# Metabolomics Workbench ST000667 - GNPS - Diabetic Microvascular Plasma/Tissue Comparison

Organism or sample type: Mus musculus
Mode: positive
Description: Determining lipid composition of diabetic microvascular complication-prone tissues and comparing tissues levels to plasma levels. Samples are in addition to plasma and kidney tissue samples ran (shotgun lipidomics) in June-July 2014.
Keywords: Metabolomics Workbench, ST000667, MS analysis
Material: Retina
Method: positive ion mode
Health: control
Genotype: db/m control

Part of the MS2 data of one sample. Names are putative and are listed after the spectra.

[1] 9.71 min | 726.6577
strong (>30%): 726.656 [C44H88NO6+ precursor]
medium (5-30%): 425.364 [C26H49O4+] 453.391 [C28H53O4+] 467.407 [C29H55O4+] 481.418 509.451 523.463 537.485 [C34H65O4+] 551.498 685.438 691.651
weak (<5%): 195.038 339.296 340.295 439.377 [C27H51O4+] 495.444 531.486 532.482 579.545 685.390 708.738 709.590
[2] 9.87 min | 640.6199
strong (>30%): 353.341 [C23H45O2+] 367.356 [C24H47O2+] 521.527 [C35H69O2+] 640.620 [C40H82NO4+ precursor]
medium (5-30%): 381.369 395.385 535.545 [C36H71O2+] 605.539 623.578
weak (<5%): 97.103 103.073 404.295
[3] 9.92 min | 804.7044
strong (>30%): 533.454 [C34H61O4+] 804.703 [C50H94NO6+ precursor]
medium (5-30%): 507.437 [C32H59O4+] 519.436 547.470 [C35H63O4+] 561.495 786.763
weak (<5%): 219.209 264.267 [C18H34N+] 297.245 311.256 [C19H35O3+] 505.438 509.461 519.457 530.523 535.477 545.458 [C35H61O4+] 559.478 561.472 744.469 751.467 787.684 [C50H91O6+ loss of NH3]
[4] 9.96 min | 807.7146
strong (>30%): 807.715 [C49H95N2O6+ precursor]
medium (5-30%): 59.063 536.479 548.476
weak (<5%): 184.075 [C12H10NO+] 266.274 313.282 508.442 509.448 510.453 [C31H60NO4+] 521.458 [C33H61O4+] 534.464 [C34H62O4+•] 535.467 [C29H63N2O6+] 537.840 538.456 550.501 562.495 [C36H66O4+•] 576.501 [C36H66NO4+] 590.518 754.792 772.651 795.765
[5] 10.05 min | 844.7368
strong (>30%): 844.733 [C53H98NO6+ precursor]
medium (5-30%): 547.468 571.470 [C37H63O4+] 573.486 [C37H65O4+] 599.498 827.704
weak (<5%): 261.218 263.236 545.457 [C35H61O4+] 549.485 [C35H65O4+] 559.467 575.507 587.489 601.505 [C38H67NO4+•] 827.738
[6] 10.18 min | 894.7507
strong (>30%): 894.751 [C57H100NO6+ precursor]
medium (5-30%): 549.484 [C35H65O4+] 551.501 [C35H67O4+] 579.534 [C37H71O4+] 621.488 [C41H65O4+] 623.508 [C37H69NO6+•] 829.653 847.680 859.734
weak (<5%): 311.242 575.504 [C37H67O4+] 593.384 593.532 [C41H69O2+] 621.521 [C42H69O3+] 700.479 817.632 829.681 836.615 859.684 859.718 [C57H95O5+ loss of H2O + NH3] 877.704 877.729 [C57H97O6+ loss of NH3]
[7] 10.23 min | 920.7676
strong (>30%): 920.770 [C59H102NO6+ precursor]
medium (5-30%): 551.504 [C35H67O4+] 575.504 [C37H67O4+] 599.499 647.505 [C43H67O4+] 647.555
weak (<5%): 287.231 311.235 [C22H31O+] 313.271 577.536 [C41H69O+] 597.488 [C39H65O4+] 599.524 [C36H71O6+] 619.495 [C38H67O6+] 619.541 [C43H71O2+] 621.527 [C42H69O3+] 623.495 [C40H65NO4+•] 720.792 838.707 [C57H92NO3+ loss of C2H10O3] 860.590 887.693 903.749 [C59H99O6+ loss of NH3] 903.795
[8] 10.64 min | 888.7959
strong (>30%): 888.798 [C56H106NO6+ precursor]
medium (5-30%): 589.517 [C38H69O4+] 591.534 [C38H71O4+] 601.517 [C39H69O4+] 603.536 [C39H71O4+] 617.539 [C39H71NO4+•]
weak (<5%): 339.295 563.502 [C36H67O4+] 587.501 [C38H67O4+] 589.493 603.575 615.526 [C39H69NO4+•] 615.544 629.545 631.568 [C41H75O4+] 633.564 829.716 830.742 870.842 870.871 871.756 871.794

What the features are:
1 (726.6577): Formula only (level 4): ion C44H88NO6+; adduct uncertain.
2 (640.6199): Ion C40H82NO4+, likely [M+NH4]+ of C40H78O4; structure open.
3 (804.7044): The ion is C50H94NO6+. Likely class: Glycerolipids.
4 (807.7146): The ion is C49H95N2O6+. Another ion of the same compound would help confirm this.
5 (844.7368): The ion is C53H98NO6+. Likely class: Glycerolipids.
6 (894.7507): The ion is C57H100NO6+. Likely class: Glycerolipids.
7 (920.7676): The ion is C59H102NO6+. Likely class: Glycerolipids.
8 (888.7959): The ion is C56H106NO6+. Likely class: Glycerolipids.
